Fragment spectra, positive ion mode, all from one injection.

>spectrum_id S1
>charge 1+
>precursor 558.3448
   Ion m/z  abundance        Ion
  126.0223         18 C2H8NO3S+
  145.1011         16  C11H13+
  159.1168         15  C12H15+
  171.1168          9  C13H15+
  199.1470         10  C15H19+
  213.1651         16
  227.1791         16  C17H23+
  241.1935         13  C18H25+
  250.1112         20 C10H20NO4S+
  253.1945         26  C19H25+
  255.2114          8
  269.1867          9
  379.2968         47 C27H39O+
  380.3027         14
  504.3119        100 C29H46NO4S+
  505.3144         38
  506.3199          9
  534.2164         22
Annotation: Likely formula C29H51NO7S ([M+H]+, ion C29H52NO7S+). Estimated probability 0.90. Retention time: 4.9 min.
Candidates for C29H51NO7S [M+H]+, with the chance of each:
CC(CCCC(C)C1CCC2C3C(O)CC4CC(O)CCC4(C)C3CC(O)C12C)C(=O)NCCS(=O)(=O)O 0.44
something else 0.56

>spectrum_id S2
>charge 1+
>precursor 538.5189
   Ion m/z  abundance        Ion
   95.0913          2
  252.2184          1
  252.2673         12 C17H34N+
  253.2749          1
  256.2595          2
  264.2667        100 C18H34N+
  265.2706         16
  282.2785         15 C18H36NO+
  283.2760          4
  299.0551          1
  520.4792          1
Annotation: ceramide; Cer 18:1;O2/16:0; C34H67NO3; [M+H]+. Retention time: 9.3 min.

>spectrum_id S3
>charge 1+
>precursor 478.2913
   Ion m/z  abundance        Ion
   95.0878          7
   98.9859          9   H4O4P+
  104.1088         14 C5H14NO+
  109.1075         12
  119.0877         16
  121.1013          8   C9H13+
  143.0842          7  C11H11+
  147.1219         12
  155.0121          7
  159.1129          9
  177.1702         11
  184.0707         21
  213.1568          7
  306.2753         22
  307.2797         10
  337.1983          8
  337.2726        100 C21H37O3+
  338.2810         26 C17H41NO3P+
Annotation: The ion is C23H45NO7P+. Class: Glycerophospholipids. Estimated probability 0.99. Retention time: 5.7 min.

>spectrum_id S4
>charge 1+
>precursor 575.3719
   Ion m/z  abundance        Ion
  126.0233         12 C2H8NO3S+
  145.1034          8  C8H17S+
  148.0034          7
  159.1171          8  C12H15+
  171.1136          5 C8H15N2O2+
  199.1486          5  C15H19+
  213.1618         10
  227.1768          5 C12H23N2O2+
  241.1918          6 C13H25N2O2+
  250.1073         10 C13H16NO4+
  253.1924         14
  379.2980         39
  380.2983         13
  504.3134        100 C29H46NO4S+
  505.3167         31
  506.3133          9 C25H48NO7S+
  522.3268         16 C29H48NO5S+
  523.3267          8 C28H47N2O5S+
Annotation: Likely formula C29H51NO7S ([M+NH4]+, ion C29H55N2O7S+). Estimated probability 0.96. Retention time: 4.9 min.
Candidates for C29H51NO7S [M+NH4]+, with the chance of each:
CC(CCCC(C)C1CCC2C3C(O)CC4CC(O)CCC4(C)C3CC(O)C12C)C(=O)NCCS(=O)(=O)O 0.47
something else 0.53

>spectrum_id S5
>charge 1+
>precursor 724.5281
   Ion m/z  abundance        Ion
   95.0869          7   C7H11+
  133.1042          7
  135.1163          8  C10H15+
  146.9819          9
  147.1189          6  C11H15+
  171.1206          6
  184.0730         23
  203.1808         20  C15H23+
  266.2842         15 C18H36N+
  279.2670         15 C19H35O+
  361.2711        100 C23H37O3+
  362.2766         22
  364.2531         19
  542.4841         34
  543.4930         12
  544.4995          9
  666.4867         15 C38H69NO6P+
  667.4980          9
Annotation: The ion is C41H75NO7P+. Class: Glycerophospholipids. Estimated probability 0.99. Retention time: 7.8 min.

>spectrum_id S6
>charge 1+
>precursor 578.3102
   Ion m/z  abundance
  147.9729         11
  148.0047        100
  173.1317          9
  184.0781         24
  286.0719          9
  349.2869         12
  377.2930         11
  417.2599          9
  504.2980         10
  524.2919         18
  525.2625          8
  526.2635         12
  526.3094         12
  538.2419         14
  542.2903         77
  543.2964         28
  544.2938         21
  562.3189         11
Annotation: Likely formula C29H49NO7S ([M+Na]+, ion C29H49NNaO7S+). Estimated probability 0.92. Retention time: 5.0 min.

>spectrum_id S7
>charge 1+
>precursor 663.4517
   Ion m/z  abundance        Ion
  327.0810          3
  363.1693          3
  383.1348         11
  384.1281          3
  439.1985         42
  440.2088         11
  495.1051          2
  495.1466          7
  495.2642        100 C30H40O4P+
  496.1823          3
  496.2653         25
  497.2706          6
  551.2126          5
  551.3246         54 C34H48O4P+
  552.3259         24
  607.3945         23 C38H56O4P+
  608.3937         10
  609.3784          3
Annotation: C42H63O4P, seen as [M+H]+. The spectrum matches Tris(2,4-di-tert-butylphenyl)phosphate, CC(C)(C)c1ccc(OP(=O)(Oc2ccc(C(C)(C)C)cc2C(C)(C)C)Oc2ccc(C(C)(C)C)cc2C(C)(C)C)c(C(C)(C)C)c1 (MSI level 2). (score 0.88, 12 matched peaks). Retention time: 9.7 min.

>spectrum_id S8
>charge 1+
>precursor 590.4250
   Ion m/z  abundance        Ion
  107.0493         10   C7H7O+
  121.0685         47
  133.0869         46
  135.0897          9
  147.0800         37 C10H11O+
  149.0992         17
  165.0883         30
  166.0976         15
  177.1125         27
  184.0729         22
  193.1197         11
  209.1181         17 C12H17O3+
  247.2044        100 C17H27O+
  248.2109         14
  291.2303         52 C19H31O2+
  292.2303         23 C18H30NO2+
  315.1824          9 C16H27O6+
  573.3967         10 C31H57O9+
Annotation: The ion is C31H60NO9+. Estimated probability 1.00. Retention time: 6.5 min.

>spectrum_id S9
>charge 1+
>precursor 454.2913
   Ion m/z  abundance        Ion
   98.1037          1
   98.9689          1
   98.9831          2
  109.0732          1
  109.1047          4
  137.1356          1
  155.0118          6
  165.1588          1
  173.0168          4
  184.0709          6
  216.0556          2
  239.2376          4 C16H31O+
  282.2759         22
  283.2790          4
  309.1695          1
  313.2722        100 C19H37O3+
  314.2734         20
  315.2686          2
Annotation: The ion is C21H45NO7P+. Estimated probability 1.00. Retention time: 5.8 min.

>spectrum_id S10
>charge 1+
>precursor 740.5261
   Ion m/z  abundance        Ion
  109.0978          7
  119.0889         12
  131.0838          7
  146.9803          7
  184.0742         44
  203.1828         15
  239.2338         22
  269.2227         11
  282.2780          8 C18H36NO+
  311.2567          7 C19H35O3+
  313.2717         66 C19H37O3+
  314.2694         10 C18H36NO3+
  361.2663          6
  599.4009          7 C33H60O7P+
  599.5004        100 C39H67O4+
  600.4603         10
  600.5035         41
  601.5156         10
Annotation: The ion is C41H75NO8P+. Class: Glycerophospholipids. Estimated probability 1.00. Retention time: 7.2 min.

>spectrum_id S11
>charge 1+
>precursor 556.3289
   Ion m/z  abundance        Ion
  126.0215         59 C2H8NO3S+
  173.1321         20  C13H17+
  185.1320         30  C14H17+
  187.1471         33  C14H19+
  201.1643         49  C15H21+
  211.1495         21
  213.1618         22  C16H21+
  215.1785         47  C16H23+
  236.0569         95
  264.0854         27
  321.2553        100
  322.2512         20
  340.1558         24
  395.2921         25 C27H39O2+
  502.2975        100 C29H44NO4S+
  503.2996         25
  504.3160         27
  520.3024         37
Annotation: The ion is C29H50NO7S+. Estimated probability 1.00. Retention time: 5.0 min.

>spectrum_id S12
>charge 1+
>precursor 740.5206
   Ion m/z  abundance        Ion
   95.0861         14   C7H11+
  109.1018         15   C8H13+
  164.0060         25
  184.0752         24
  203.1818         14  C15H23+
  239.2321         15
  306.2746         17
  313.2415         21
  313.2751         66 C19H37O3+
  314.2752         11
  330.2509         12
  575.4982         11
  597.4780         19
  599.5002        100 C39H67O4+
  600.5025         42
  601.5191         66 C39H69O4+
  602.5160         38 C38H68NO4+
  603.5264         14
Annotation: The ion is C41H75NO8P+. Estimated probability 0.99. Retention time: 7.8 min.

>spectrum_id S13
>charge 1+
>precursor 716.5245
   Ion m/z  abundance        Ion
   97.1053          3
  109.1043          3
  123.1172          3
  147.1180          2
  184.0739        100
  185.0796          7
  239.2373          5 C16H31O+
  263.2368          4
  264.2281          2
  306.2819          7 C20H36NO+
  313.2699          3
  337.2658          2
  361.2802          2
  575.5013         47 C37H67O4+
  576.4335          2
  576.5031         19
  577.4750          3
  577.5125          4
Annotation: The ion is C39H75NO8P+. Class: Glycerophospholipids. Estimated probability 1.00. Retention time: 7.7 min.

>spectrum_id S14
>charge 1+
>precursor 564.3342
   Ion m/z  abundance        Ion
  142.9403         10 C2NaO4S+
  148.0058        100
  184.0723          9
  201.1678          3
  366.1721          4
  402.3007          5
  446.1901          3
  526.2806          4
  527.2961          7
  528.3094         77
  529.3109         24
  530.3147         10
  544.2908          3
  546.3198          8 C29H49NNaO5S+
  561.2680          4
  562.2915          6
  562.3173          7
  564.3333          5 C29H51NNaO6S+ (precursor)
Annotation: Likely formula C29H51NO6S ([M+Na]+, ion C29H51NNaO6S+). Estimated probability 0.94. Retention time: 5.4 min.
Candidates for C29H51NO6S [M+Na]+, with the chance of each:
3alpha,7alpha-dihydroxy-5beta-cholestan-26-oyl taurine, CC(CCCC(C)C1CCC2C3C(O)CC4CC(O)CCC4(C)C3CCC12C)C(=O)NCCS(=O)(=O)O 0.30
CC(CCCCCC(=O)NCCS(=O)(=O)O)C1CCC2C3CCC4CC(O)CCC4(C)C3CC(O)C12C (in silico) 0.03
something else 0.67

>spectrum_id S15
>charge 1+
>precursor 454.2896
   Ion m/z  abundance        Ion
   95.0890          3
  109.1018          3
  111.1209          2
  155.0088          4 C3H8O5P+
  165.1639          1
  173.0251          2
  184.0784          3
  216.0654          3
  221.2330          2
  239.2376          4
  257.2461          2
  282.2125          1
  282.2776         15 C18H36NO+
  283.2737          5
  313.2726        100 C19H37O3+
  314.2751         18
  315.2814          3
  393.2394          2
Annotation: [M+H]+ of LPE 16:0, C21H44NO7P (rule-based lipid annotation). Retention time: 5.8 min.

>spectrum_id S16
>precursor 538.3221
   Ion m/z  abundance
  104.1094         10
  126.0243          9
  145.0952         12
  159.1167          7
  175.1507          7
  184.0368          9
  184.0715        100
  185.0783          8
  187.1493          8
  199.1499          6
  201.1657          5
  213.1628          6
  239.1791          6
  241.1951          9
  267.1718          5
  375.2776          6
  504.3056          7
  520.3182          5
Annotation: Unknown. Retention time: 5.0 min.

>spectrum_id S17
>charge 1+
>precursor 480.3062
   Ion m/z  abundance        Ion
   98.9852          4   H4O4P+
  104.0886          5
  104.1107         48
  105.1166          6
  107.0905          5
  124.9978         25
  135.1158          8  C10H15+
  155.0142          7
  184.0747        100
  185.0822          5 C9H13O4+
  198.0522          3
  308.2924         10 C20H38NO+
  309.3080          3
  339.2876         41 C21H39O3+
  340.2408          3
  340.2946          8
  365.3209          4
  420.2199          3
Annotation: The ion is C23H47NO7P+. Class: Glycerophospholipids. Estimated probability 1.00. Retention time: 6.0 min.

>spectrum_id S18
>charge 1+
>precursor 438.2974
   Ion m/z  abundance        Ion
  114.0908          6 C6H12NO+
  140.0667          7
  145.0872          5 C7H13O3+
  155.0183          7
  158.0457          5
  181.1236          4 C11H17O2+
  184.0742         17
  265.1686          4
  266.2815        100 C18H36N+
  267.2454          5
  267.2870         18
  282.2000          5
  284.2956         26 C18H38NO+
  285.2956          6
  327.0655          9
  364.2591          7 C18H39NO4P+
  397.2742          4 C19H42O6P+
  420.7691          5
Annotation: Likely formula C21H44NO6P ([M+H]+, ion C21H45NO6P+). Class: Glycerophospholipids. Estimated probability 0.92. Retention time: 6.0 min.

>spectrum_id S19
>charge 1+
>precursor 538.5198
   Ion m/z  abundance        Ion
  156.1839          1
  225.0415          1
  247.2456          1
  252.2684         13 C17H34N+
  253.2699          2
  256.2603          3
  264.1936          2
  264.2676        100 C18H34N+
  265.2692         21
  266.2747          3
  282.2217          2
  282.2769         16 C18H36NO+
  283.2789          3
  299.0676          1
  536.6206          3
Annotation: ceramide; Cer 18:1;O2/16:0; C34H67NO3; [M+H]+. Double-bond positions are not determined. Retention time: 9.4 min.

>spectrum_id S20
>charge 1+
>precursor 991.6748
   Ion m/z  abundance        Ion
  104.0661          2
  104.1076         18 C5H14NO+
  105.1095          2
  184.0733         42
  185.0719          1
  459.2157          2
  459.2500          5
  478.3193          4
  479.3148          2
  496.2321          3
  496.3379        100
  497.1743          2
  497.3401         26
  498.3394          6
  518.3201          5
  519.3220          3
  599.4161          1
  991.6644          7 C48H101N2O14P2+ (precursor)
Annotation: The ion is C48H101N2O14P2+. Class: Glycerophospholipids. Estimated probability 0.98. Retention time: 5.9 min.

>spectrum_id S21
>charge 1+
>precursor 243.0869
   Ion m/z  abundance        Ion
  130.0622          6
  131.0692          3
  145.0776         14  C9H9N2+
  157.0655          4
  170.0715         24 C10H8N3+
  171.0790          4
  172.0884         88 C10H10N3+
  173.0895         11
  190.1007          6
  197.0860          3
  198.0664         45 C11H8N3O+
  199.0716          3
  200.0822          7 C11H10N3O+
  201.0877          3
  216.0765        100 C11H10N3O2+
  217.0795         14
  218.0660          3
  243.0875         49 C12H11N4O2+ (precursor)
Annotation: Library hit: lumichrome; C12H10N4O2; [M+H]+; Cc1cc2nc3[nH]c(=O)[nH]c(=O)c3nc2cc1C. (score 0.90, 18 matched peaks). Retention time: 3.4 min.

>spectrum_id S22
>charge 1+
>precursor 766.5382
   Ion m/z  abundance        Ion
  109.1030          5   C8H13+
  135.1166          7  C10H15+
  149.1319          5  C11H17+
  161.1343          5  C12H17+
  164.0141         12
  184.0740        100
  185.0785         10
  192.0087          5
  339.2805         10
  341.3022         25 C21H41O3+
  342.3033          6
  382.2070          7
  464.2808          9 C22H43NO7P+
  623.5070          6
  624.4922          5
  625.5175         43
  626.5215         25
  627.5241          7
Annotation: The ion is C43H77NO8P+. Class: Glycerophospholipids. Estimated probability 0.99. Retention time: 7.9 min.

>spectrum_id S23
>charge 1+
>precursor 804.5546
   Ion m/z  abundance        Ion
  146.9822         57 C2H5NaO4P+
  147.0850          4
  184.0160          5
  184.0744        100
  185.0768         12
  313.2676         11
  489.2391          5 C25H39NaO6P+
  599.4991         10
  600.5012          7
  621.3500          5 C32H55NaO8P+
  621.4869         64
  622.4922         31
  623.4963         11
  745.4068         10
  745.4801         29 C41H71NaO8P+
  746.4900         19
  747.4739         10
  804.5532         21 C44H80NNaO8P+ (precursor)
Annotation: The ion is C44H80NNaO8P+. Estimated probability 0.98. Retention time: 9.1 min.

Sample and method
Source given for the study: animalia
MS platform: maXis
Preparation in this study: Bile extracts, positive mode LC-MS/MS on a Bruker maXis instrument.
Method: positive mode LC-MS/MS, maXis
Material: bile
Data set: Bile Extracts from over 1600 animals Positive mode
